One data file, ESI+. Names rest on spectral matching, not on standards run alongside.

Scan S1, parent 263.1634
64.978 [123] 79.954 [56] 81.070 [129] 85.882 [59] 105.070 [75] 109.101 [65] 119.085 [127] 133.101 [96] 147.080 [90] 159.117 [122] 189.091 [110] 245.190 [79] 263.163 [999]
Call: Ion formula C16H23O3+; adduct and structure open. Confidence 0.95. It comes off at 4.6 min.
Peak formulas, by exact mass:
- 263.163 C16H23O3+ precursor
- 189.091 C12H13O2+ loss of C4H10O
- 159.117 C12H15+
- 147.080 C10H11O+
- 133.101 C10H13+
- 119.085 C9H11+
- 109.101 C8H13+
- 105.070 C8H9+
- 81.070 C6H9+

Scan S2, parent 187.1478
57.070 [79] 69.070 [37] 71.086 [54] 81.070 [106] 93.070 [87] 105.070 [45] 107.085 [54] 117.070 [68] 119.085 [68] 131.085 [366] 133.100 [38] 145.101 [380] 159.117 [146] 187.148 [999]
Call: Ion formula C14H19+; adduct and structure open. Confidence 1.00. It comes off at 5.1 min.
Peak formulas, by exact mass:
- 187.148 C14H19+ precursor
- 159.117 C12H15+ loss of C2H4
- 145.101 C11H13+ loss of C3H6
- 133.100 C10H13+ loss of C4H6
- 131.085 C10H11+ loss of C4H8
- 119.085 C9H11+ loss of C5H8
- 117.070 C9H9+ loss of C5H10
- 107.085 C8H11+ loss of C6H8
- 105.070 C8H9+ loss of C6H10
- 93.070 C7H9+ loss of C7H10
- 81.070 C6H9+
- 71.086 C5H11+
- 69.070 C5H9+
- 57.070 C4H9+

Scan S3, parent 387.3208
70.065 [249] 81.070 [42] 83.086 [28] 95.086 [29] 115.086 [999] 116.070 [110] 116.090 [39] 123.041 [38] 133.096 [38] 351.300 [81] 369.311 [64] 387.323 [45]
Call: Formula C21H42N2O4, ion [M+H]+. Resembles 3-hydroxyhexadecanoyl ornithine (C(CCCN)(NC(=O)CC(O)CCCCCCCCCCCCC)C(=O)O) but not peak for peak; possibly an isomer. The spectrum does not separate it from (3-hydroxypentadecanoyl)lysine. It comes off at 5.5 min.
Peak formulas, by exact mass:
- 387.323 C21H43N2O4+ precursor
- 369.311 C21H41N2O3+ loss of H2O
- 351.300 C21H39N2O2+ loss of 2 H2O
- 133.096 C5H13N2O2+
- 116.070 C5H10NO2+
- 115.086 C5H11N2O+
- 83.086 C6H11+
- 81.070 C6H9+
- 70.065 C4H8N+

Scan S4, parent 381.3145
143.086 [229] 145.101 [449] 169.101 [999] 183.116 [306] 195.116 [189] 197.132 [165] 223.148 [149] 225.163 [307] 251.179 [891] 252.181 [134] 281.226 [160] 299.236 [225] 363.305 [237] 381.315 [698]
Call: Ion formula C27H41O+; adduct and structure open. Confidence 0.99. It comes off at 5.6 min.
Peak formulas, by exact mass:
- 381.315 C27H41O+ precursor
- 363.305 C27H39+ loss of H2O
- 299.236 C21H31O+ loss of C6H10
- 281.226 C21H29+
- 251.179 C19H23+
- 225.163 C17H21+
- 223.148 C17H19+
- 197.132 C15H17+
- 195.116 C15H15+
- 183.116 C14H15+
- 169.101 C13H13+
- 145.101 C11H13+
- 143.086 C11H11+

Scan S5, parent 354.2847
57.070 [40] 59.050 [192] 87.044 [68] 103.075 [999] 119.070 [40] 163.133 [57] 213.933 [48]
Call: C17H40NO6+; most likely C17H36O6 as [M+NH4]+. No structure assigned. Class: Organooxygen compounds. Confidence 0.94. It comes off at 5.7 min.
Peak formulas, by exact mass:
- 163.133 C8H19O3+
- 119.070 C5H11O3+
- 103.075 C5H11O2+
- 87.044 C4H7O2+
- 59.050 C3H7O+
Candidates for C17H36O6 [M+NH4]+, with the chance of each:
- 42% CCCCOCCOCCOCOCCOCCOCCCC
- 58% not listed

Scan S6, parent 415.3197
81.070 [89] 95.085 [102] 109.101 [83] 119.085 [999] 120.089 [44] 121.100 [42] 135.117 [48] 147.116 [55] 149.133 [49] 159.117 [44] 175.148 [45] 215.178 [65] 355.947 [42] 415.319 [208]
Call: Ion formula C27H43O3+; adduct and structure open. Confidence 1.00. It comes off at 5.8 min.
Peak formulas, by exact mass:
- 415.319 C27H43O3+ precursor
- 175.148 C13H19+
- 159.117 C12H15+
- 149.133 C11H17+
- 147.116 C11H15+
- 135.117 C10H15+
- 121.100 C9H13+
- 119.085 C9H11+
- 109.101 C8H13+
- 95.085 C7H11+
- 81.070 C6H9+

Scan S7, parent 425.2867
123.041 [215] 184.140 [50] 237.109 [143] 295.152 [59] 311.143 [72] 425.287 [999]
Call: Ion formula C22H42NaO6+; adduct and structure open. Confidence 0.92. It comes off at 7.9 min.
Peak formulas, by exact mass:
- 425.287 C22H42NaO6+ precursor
- 295.152 C14H24NaO5+
- 237.109 C11H18NaO4+
- 123.041 C5H8NaO2+
Candidates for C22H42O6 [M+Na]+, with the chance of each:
- 34% Span 40, CCCCCCCCCCCCCCCC(=O)OCC(O)C1OCC(O)C1O
- 66% not listed

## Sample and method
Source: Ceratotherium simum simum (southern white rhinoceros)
MS platform: Q Exactive
Study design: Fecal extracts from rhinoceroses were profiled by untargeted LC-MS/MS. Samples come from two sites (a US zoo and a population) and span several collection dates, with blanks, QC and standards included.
Sample: extract: methanol-water (1:1); health: healthy; sex: female; setting: zoo; material: feces; method: C18 reverse phase, positive ESI, Q Exactive; latitude and longitude as deposited: 32.88 N, 117.23 W
Dataset: SD Zoo - Rhino fecal samples 2019
